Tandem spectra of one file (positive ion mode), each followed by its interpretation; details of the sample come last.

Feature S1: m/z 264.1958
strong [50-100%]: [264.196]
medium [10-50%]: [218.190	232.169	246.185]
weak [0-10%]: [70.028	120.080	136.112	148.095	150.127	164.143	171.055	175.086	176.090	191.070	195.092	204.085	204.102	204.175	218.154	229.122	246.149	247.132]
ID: Likely formula C16H25NO2 ([M+H]+, ion C16H26NO2+). (p = 0.82). It comes off at 330 s.
Chance of each structure for C16H25NO2 [M+H]+: Lycodoline, CC1CC2CC(=O)C3CCCN4CCCC2(O)C34C1, p=15%; Fawcettimine, CC1CC2CC(=O)C3CCCN4CCCC23C4(O)C1, p=11%; CC1CCC2(O)N3CCCC4C(=O)CC1C42CCC3, p=4%; CC1CC2CC3OC24C(O)CCN2CCCC3C24C1, p=3%; none of these, p=67%
Peak assignments: m/z 70.028 C3H4NO+; m/z 120.080 C8H10N+; m/z 136.112 C9H14N+; m/z 150.127 C10H16N+; m/z 164.143 C11H18N+; m/z 204.175 C14H22N+; m/z 218.154 C14H20NO+; m/z 218.190 C15H24N+; m/z 232.169 C15H22NO+; m/z 246.185 C16H24NO+; m/z 264.196 C16H26NO2+ precursor

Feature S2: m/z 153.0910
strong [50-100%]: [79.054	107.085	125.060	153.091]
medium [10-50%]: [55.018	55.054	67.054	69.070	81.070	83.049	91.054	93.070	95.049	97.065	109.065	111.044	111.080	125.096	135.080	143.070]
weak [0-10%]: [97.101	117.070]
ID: Composition C9H13O2+; not identified further. May be an in-source fragment. (p = 1.00). It comes off at 321 s.
Peak assignments: m/z 55.018 C3H3O+; m/z 55.054 C4H7+; m/z 67.054 C5H7+; m/z 69.070 C5H9+; m/z 79.054 C6H7+; m/z 81.070 C6H9+; m/z 83.049 C5H7O+; m/z 91.054 C7H7+; m/z 93.070 C7H9+; m/z 95.049 C6H7O+; m/z 97.065 C6H9O+; m/z 97.101 C7H13+; m/z 107.085 C8H11+; m/z 109.065 C7H9O+; m/z 111.044 C6H7O2+; m/z 111.080 C7H11O+; m/z 117.070 C9H9+; m/z 125.060 C7H9O2+; m/z 125.096 C8H13O+; m/z 135.080 C9H11O+; m/z 153.091 C9H13O2+ precursor

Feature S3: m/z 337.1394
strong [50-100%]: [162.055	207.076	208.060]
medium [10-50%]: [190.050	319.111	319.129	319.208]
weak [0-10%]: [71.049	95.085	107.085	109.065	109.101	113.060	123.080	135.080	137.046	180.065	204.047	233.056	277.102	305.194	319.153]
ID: Composition C16H21N2O6+; not identified further. (p = 0.94). It comes off at 323 s.
Peak assignments: m/z 71.049 C4H7O+; m/z 95.085 C7H11+; m/z 107.085 C8H11+; m/z 109.065 C7H9O+; m/z 109.101 C8H13+; m/z 113.060 C6H9O2+; m/z 123.080 C8H11O+; m/z 135.080 C9H11O+; m/z 162.055 C9H8NO2+; m/z 180.065 C9H10NO3+; m/z 190.050 C10H8NO3+; m/z 207.076 C10H11N2O3+; m/z 208.060 C10H10NO4+; m/z 233.056 C11H9N2O4+; m/z 319.129 C16H19N2O5+

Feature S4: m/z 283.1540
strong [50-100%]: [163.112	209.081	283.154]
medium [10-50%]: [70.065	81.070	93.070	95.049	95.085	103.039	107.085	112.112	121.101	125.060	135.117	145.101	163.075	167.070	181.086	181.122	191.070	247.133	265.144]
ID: C15H23O5+ fits the precursor and fragments; [M+H]+ of C15H22O5. Structure not assigned. It comes off at 295 s.
Peak assignments: m/z 81.070 C6H9+; m/z 93.070 C7H9+; m/z 95.049 C6H7O+; m/z 95.085 C7H11+; m/z 103.039 C4H7O3+; m/z 107.085 C8H11+; m/z 121.101 C9H13+; m/z 125.060 C7H9O2+; m/z 135.117 C10H15+; m/z 145.101 C11H13+; m/z 163.075 C10H11O2+; m/z 163.112 C11H15O+; m/z 167.070 C9H11O3+; m/z 181.086 C10H13O3+; m/z 181.122 C11H17O2+; m/z 209.081 C11H13O4+; m/z 247.133 C15H19O3+; m/z 265.144 C15H21O4+; m/z 283.154 C15H23O5+ precursor

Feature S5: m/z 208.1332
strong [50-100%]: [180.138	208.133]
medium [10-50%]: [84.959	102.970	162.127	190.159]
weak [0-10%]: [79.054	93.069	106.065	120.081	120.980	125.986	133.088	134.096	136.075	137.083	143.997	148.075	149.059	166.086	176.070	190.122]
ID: Composition C12H18NO2+; not identified further. Likely class: Pyridines and derivatives. (p = 0.99). It comes off at 310 s.
Peak assignments: m/z 79.054 C6H7+; m/z 106.065 C7H8N+; m/z 120.081 C8H10N+; m/z 148.075 C9H10NO+; m/z 149.059 C9H9O2+; m/z 162.127 C11H16N+; m/z 166.086 C9H12NO2+; m/z 180.138 C11H18NO+; m/z 190.122 C12H16NO+; m/z 208.133 C12H18NO2+ precursor

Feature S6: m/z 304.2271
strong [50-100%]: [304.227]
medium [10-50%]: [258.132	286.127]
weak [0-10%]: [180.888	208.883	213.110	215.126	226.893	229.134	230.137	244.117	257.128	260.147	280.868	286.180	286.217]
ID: No confident match or formula. It comes off at 329 s.

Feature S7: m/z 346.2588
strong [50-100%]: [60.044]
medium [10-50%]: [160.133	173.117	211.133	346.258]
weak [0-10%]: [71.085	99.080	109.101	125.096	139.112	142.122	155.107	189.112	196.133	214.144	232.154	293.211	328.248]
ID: Formula C18H35NO5 ([M+H]+), rings plus double bonds: 2. No structure assigned. It comes off at 316 s.
Peak assignments: m/z 60.044 C2H6NO+; m/z 99.080 C6H11O+; m/z 139.112 C9H15O+; m/z 142.122 C8H16NO+; m/z 160.133 C8H18NO2+; m/z 173.117 C9H17O3+; m/z 214.144 C11H20NO3+; m/z 232.154 C11H22NO4+; m/z 346.258 C18H36NO5+ precursor

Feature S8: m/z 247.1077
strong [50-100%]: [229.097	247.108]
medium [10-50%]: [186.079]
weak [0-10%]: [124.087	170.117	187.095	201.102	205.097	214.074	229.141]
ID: Likely formula C13H14N2O3 ([M+H]+, ion C13H15N2O3+). (p = 0.92). It comes off at 321 s.
Chance of each structure for C13H14N2O3 [M+H]+: Caerulomycin G, COc1cc(CO)nc(-c2ccccn2)c1OC, p=22%; none of these, p=78%
Peak assignments: m/z 186.079 C11H10N2O+•; m/z 201.102 C12H13N2O+; m/z 229.097 C13H13N2O2+; m/z 247.108 C13H15N2O3+ precursor

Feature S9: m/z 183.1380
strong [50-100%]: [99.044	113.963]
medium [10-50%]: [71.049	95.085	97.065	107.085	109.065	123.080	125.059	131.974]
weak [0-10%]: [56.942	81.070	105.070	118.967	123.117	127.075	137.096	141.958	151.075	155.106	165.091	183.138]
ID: Composition C11H19O2+; not identified further. May be an in-source fragment. (p = 0.91). It comes off at 308 s.
Peak assignments: m/z 71.049 C4H7O+; m/z 81.070 C6H9+; m/z 95.085 C7H11+; m/z 97.065 C6H9O+; m/z 99.044 C5H7O2+; m/z 105.070 C8H9+; m/z 107.085 C8H11+; m/z 109.065 C7H9O+; m/z 123.080 C8H11O+; m/z 123.117 C9H15+; m/z 125.059 C7H9O2+; m/z 127.075 C7H11O2+; m/z 137.096 C9H13O+; m/z 155.106 C9H15O2+; m/z 183.138 C11H19O2+ precursor

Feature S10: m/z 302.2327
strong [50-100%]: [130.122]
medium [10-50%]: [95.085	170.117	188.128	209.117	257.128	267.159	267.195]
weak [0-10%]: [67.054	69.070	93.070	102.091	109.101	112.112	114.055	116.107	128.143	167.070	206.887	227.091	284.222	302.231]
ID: Composition C16H32NO4+; not identified further. (p = 0.95). It comes off at 298 s.
Peak assignments: m/z 67.054 C5H7+; m/z 69.070 C5H9+; m/z 93.070 C7H9+; m/z 95.085 C7H11+; m/z 109.101 C8H13+; m/z 170.117 C9H16NO2+; m/z 188.128 C9H18NO3+; m/z 267.195 C16H27O3+; m/z 284.222 C16H30NO3+; m/z 302.231 C16H32NO4+ precursor

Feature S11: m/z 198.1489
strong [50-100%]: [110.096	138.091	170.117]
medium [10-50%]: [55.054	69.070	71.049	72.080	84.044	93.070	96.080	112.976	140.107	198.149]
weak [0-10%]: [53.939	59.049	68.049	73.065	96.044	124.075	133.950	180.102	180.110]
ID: Composition C11H20NO2+; not identified further. (p = 1.00). It comes off at 329 s.
Peak assignments: m/z 55.054 C4H7+; m/z 59.049 C3H7O+; m/z 68.049 C4H6N+; m/z 69.070 C5H9+; m/z 71.049 C4H7O+; m/z 72.080 C4H10N+; m/z 73.065 C4H9O+; m/z 84.044 C4H6NO+; m/z 93.070 C7H9+; m/z 96.044 C5H6NO+; m/z 96.080 C6H10N+; m/z 110.096 C7H12N+; m/z 124.075 C7H10NO+; m/z 138.091 C8H12NO+; m/z 140.107 C8H14NO+; m/z 170.117 C9H16NO2+; m/z 198.149 C11H20NO2+ precursor

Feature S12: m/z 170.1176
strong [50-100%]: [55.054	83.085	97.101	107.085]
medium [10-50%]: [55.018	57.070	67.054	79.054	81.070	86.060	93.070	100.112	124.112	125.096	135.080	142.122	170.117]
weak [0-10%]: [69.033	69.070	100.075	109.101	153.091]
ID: Level 3: related to the [M+H-H2O]+ ion of Azelaic acid, O=C(O)CCCCCCCC(=O)O, with +HN -O (-0.9840 Da). (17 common, 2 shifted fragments) That gives C9H16NO2+. Reads as O replaced by NH (such as acid to amide). The link is tentative. It comes off at 319 s.
Peak assignments: m/z 55.018 C3H3O+; m/z 55.054 C4H7+; m/z 67.054 C5H7+; m/z 69.033 C4H5O+; m/z 69.070 C5H9+; m/z 79.054 C6H7+; m/z 81.070 C6H9+; m/z 83.085 C6H11+; m/z 86.060 C4H8NO+; m/z 93.070 C7H9+; m/z 97.101 C7H13+; m/z 100.112 C6H14N+; m/z 107.085 C8H11+; m/z 124.112 C8H14N+; m/z 125.096 C8H13O+; m/z 135.080 C9H11O+; m/z 170.117 C9H16NO2+ precursor

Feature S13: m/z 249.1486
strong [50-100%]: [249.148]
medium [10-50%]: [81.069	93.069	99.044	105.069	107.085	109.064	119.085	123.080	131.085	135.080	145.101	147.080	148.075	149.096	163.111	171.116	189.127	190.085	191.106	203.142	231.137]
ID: Composition C15H21O3+; not identified further. (p = 1.00). It comes off at 310 s.
Peak assignments: m/z 81.069 C6H9+; m/z 93.069 C7H9+; m/z 99.044 C5H7O2+; m/z 105.069 C8H9+; m/z 107.085 C8H11+; m/z 109.064 C7H9O+; m/z 119.085 C9H11+; m/z 123.080 C8H11O+; m/z 131.085 C10H11+; m/z 135.080 C9H11O+; m/z 145.101 C11H13+; m/z 147.080 C10H11O+; m/z 149.096 C10H13O+; m/z 163.111 C11H15O+; m/z 171.116 C13H15+; m/z 189.127 C13H17O+; m/z 191.106 C12H15O2+; m/z 203.142 C14H19O+; m/z 231.137 C15H19O2+; m/z 249.148 C15H21O3+ precursor

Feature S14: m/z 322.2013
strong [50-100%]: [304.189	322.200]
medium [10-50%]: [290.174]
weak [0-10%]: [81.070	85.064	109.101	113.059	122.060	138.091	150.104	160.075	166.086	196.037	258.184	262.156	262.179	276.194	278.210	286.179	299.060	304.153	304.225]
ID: Composition C18H28NO4+; not identified further. (p = 0.99). It comes off at 302 s.
Peak assignments: m/z 85.064 C5H9O+; m/z 113.059 C6H9O2+; m/z 122.060 C7H8NO+; m/z 138.091 C8H12NO+; m/z 160.075 C10H10NO+; m/z 166.086 C9H12NO2+; m/z 262.179 C16H24NO2+; m/z 276.194 C17H26NO2+; m/z 278.210 C17H28NO2+; m/z 286.179 C18H24NO2+; m/z 290.174 C17H24NO3+; m/z 304.189 C18H26NO3+; m/z 322.200 C18H28NO4+ precursor

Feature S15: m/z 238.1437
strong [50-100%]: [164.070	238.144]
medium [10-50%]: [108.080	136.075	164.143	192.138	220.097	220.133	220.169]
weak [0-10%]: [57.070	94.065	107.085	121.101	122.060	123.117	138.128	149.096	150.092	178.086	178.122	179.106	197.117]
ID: Composition C13H20NO3+; not identified further. (p = 0.99). It comes off at 302 s.
Peak assignments: m/z 57.070 C4H9+; m/z 94.065 C6H8N+; m/z 107.085 C8H11+; m/z 108.080 C7H10N+; m/z 121.101 C9H13+; m/z 122.060 C7H8NO+; m/z 123.117 C9H15+; m/z 136.075 C8H10NO+; m/z 138.128 C9H16N+; m/z 149.096 C10H13O+; m/z 150.092 C9H12NO+; m/z 164.070 C9H10NO2+; m/z 164.143 C11H18N+; m/z 178.086 C10H12NO2+; m/z 178.122 C11H16NO+; m/z 179.106 C11H15O2+; m/z 192.138 C12H18NO+; m/z 197.117 C11H17O3+; m/z 220.133 C13H18NO2+; m/z 238.144 C13H20NO3+ precursor

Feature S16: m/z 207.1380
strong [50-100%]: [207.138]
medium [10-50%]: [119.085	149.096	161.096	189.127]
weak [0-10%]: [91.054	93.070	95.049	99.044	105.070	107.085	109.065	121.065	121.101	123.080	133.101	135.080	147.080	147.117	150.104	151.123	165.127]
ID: Likely formula C13H18O2 ([M+H]+, ion C13H19O2+). (p = 0.79). It comes off at 306 s.
Chance of each structure for C13H18O2 [M+H]+: 4-Oxo-b-ionone, CC(=O)C=CC1=C(C)C(=O)CCC1(C)C, p=7%; CC1=CCC2(O1)C(C)=CC(=O)CC2(C)C, p=6%; 3,5,5-trimethyl-4-[(E)-3-oxobut-1-enyl]cyclohex-3-en-1-one, CC(=O)C=CC1=C(C)CC(=O)CC1(C)C, p=5%; none of these, p=82%
Peak assignments: m/z 91.054 C7H7+; m/z 93.070 C7H9+; m/z 95.049 C6H7O+; m/z 99.044 C5H7O2+; m/z 105.070 C8H9+; m/z 107.085 C8H11+; m/z 109.065 C7H9O+; m/z 119.085 C9H11+; m/z 121.065 C8H9O+; m/z 121.101 C9H13+; m/z 123.080 C8H11O+; m/z 133.101 C10H13+; m/z 135.080 C9H11O+; m/z 147.080 C10H11O+; m/z 147.117 C11H15+; m/z 149.096 C10H13O+; m/z 150.104 C10H14O+•; m/z 161.096 C11H13O+; m/z 165.127 C11H17O+; m/z 189.127 C13H17O+; m/z 207.138 C13H19O2+ precursor

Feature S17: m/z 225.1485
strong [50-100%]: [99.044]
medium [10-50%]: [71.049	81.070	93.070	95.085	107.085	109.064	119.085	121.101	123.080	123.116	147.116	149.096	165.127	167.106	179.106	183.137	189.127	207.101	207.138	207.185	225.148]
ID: Composition C13H21O3+; not identified further. (p = 1.00). It comes off at 293 s.
Peak assignments: m/z 71.049 C4H7O+; m/z 81.070 C6H9+; m/z 93.070 C7H9+; m/z 95.085 C7H11+; m/z 99.044 C5H7O2+; m/z 107.085 C8H11+; m/z 109.064 C7H9O+; m/z 119.085 C9H11+; m/z 121.101 C9H13+; m/z 123.080 C8H11O+; m/z 123.116 C9H15+; m/z 147.116 C11H15+; m/z 149.096 C10H13O+; m/z 165.127 C11H17O+; m/z 167.106 C10H15O2+; m/z 179.106 C11H15O2+; m/z 183.137 C11H19O2+; m/z 189.127 C13H17O+; m/z 207.138 C13H19O2+; m/z 225.148 C13H21O3+ precursor

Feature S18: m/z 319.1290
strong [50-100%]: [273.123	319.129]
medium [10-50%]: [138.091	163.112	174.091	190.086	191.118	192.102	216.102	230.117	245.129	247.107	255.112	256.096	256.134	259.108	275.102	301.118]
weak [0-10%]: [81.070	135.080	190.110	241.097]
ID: Composition C16H19N2O5+; not identified further. (p = 0.97). It comes off at 297 s.
Peak assignments: m/z 81.070 C6H9+; m/z 135.080 C9H11O+; m/z 138.091 C8H12NO+; m/z 163.112 C11H15O+; m/z 174.091 C11H12NO+; m/z 190.086 C11H12NO2+; m/z 190.110 C11H14N2O+•; m/z 191.118 C11H15N2O+; m/z 192.102 C11H14NO2+; m/z 216.102 C13H14NO2+; m/z 230.117 C14H16NO2+; m/z 241.097 C14H13N2O2+; m/z 247.107 C13H15N2O3+; m/z 255.112 C15H15N2O2+; m/z 256.096 C15H14NO3+; m/z 259.108 C14H15N2O3+; m/z 273.123 C15H17N2O3+; m/z 275.102 C14H15N2O4+; m/z 301.118 C16H17N2O4+; m/z 319.129 C16H19N2O5+ precursor

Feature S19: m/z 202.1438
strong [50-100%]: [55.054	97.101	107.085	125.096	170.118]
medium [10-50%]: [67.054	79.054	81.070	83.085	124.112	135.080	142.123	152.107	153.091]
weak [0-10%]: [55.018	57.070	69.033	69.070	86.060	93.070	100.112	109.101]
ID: Composition C10H20NO3+; not identified further. Likely class: Fatty Acyls. (p = 1.00). It comes off at 319 s.
Peak assignments: m/z 55.018 C3H3O+; m/z 55.054 C4H7+; m/z 57.070 C4H9+; m/z 67.054 C5H7+; m/z 69.033 C4H5O+; m/z 69.070 C5H9+; m/z 79.054 C6H7+; m/z 81.070 C6H9+; m/z 83.085 C6H11+; m/z 86.060 C4H8NO+; m/z 93.070 C7H9+; m/z 97.101 C7H13+; m/z 100.112 C6H14N+; m/z 107.085 C8H11+; m/z 109.101 C8H13+; m/z 124.112 C8H14N+; m/z 125.096 C8H13O+; m/z 135.080 C9H11O+; m/z 142.123 C8H16NO+; m/z 152.107 C9H14NO+; m/z 153.091 C9H13O2+; m/z 170.118 C9H16NO2+

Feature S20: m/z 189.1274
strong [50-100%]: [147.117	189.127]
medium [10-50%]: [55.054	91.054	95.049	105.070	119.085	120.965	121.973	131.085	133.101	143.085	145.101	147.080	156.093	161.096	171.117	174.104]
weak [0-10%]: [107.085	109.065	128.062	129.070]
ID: Composition C13H17O+; not identified further. (p = 1.00). It comes off at 316 s.
Peak assignments: m/z 55.054 C4H7+; m/z 91.054 C7H7+; m/z 95.049 C6H7O+; m/z 105.070 C8H9+; m/z 107.085 C8H11+; m/z 109.065 C7H9O+; m/z 119.085 C9H11+; m/z 128.062 C10H8+•; m/z 129.070 C10H9+; m/z 131.085 C10H11+; m/z 133.101 C10H13+; m/z 143.085 C11H11+; m/z 145.101 C11H13+; m/z 147.080 C10H11O+; m/z 147.117 C11H15+; m/z 156.093 C12H12+•; m/z 161.096 C11H13O+; m/z 171.117 C13H15+; m/z 174.104 C12H14O+•; m/z 189.127 C13H17O+ precursor

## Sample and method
Acquired on: Orbitrap Fusion Lumos
Sample: method: positive mode, MS2, Orbitrap Fusion Lumos; material: algal extract
Project: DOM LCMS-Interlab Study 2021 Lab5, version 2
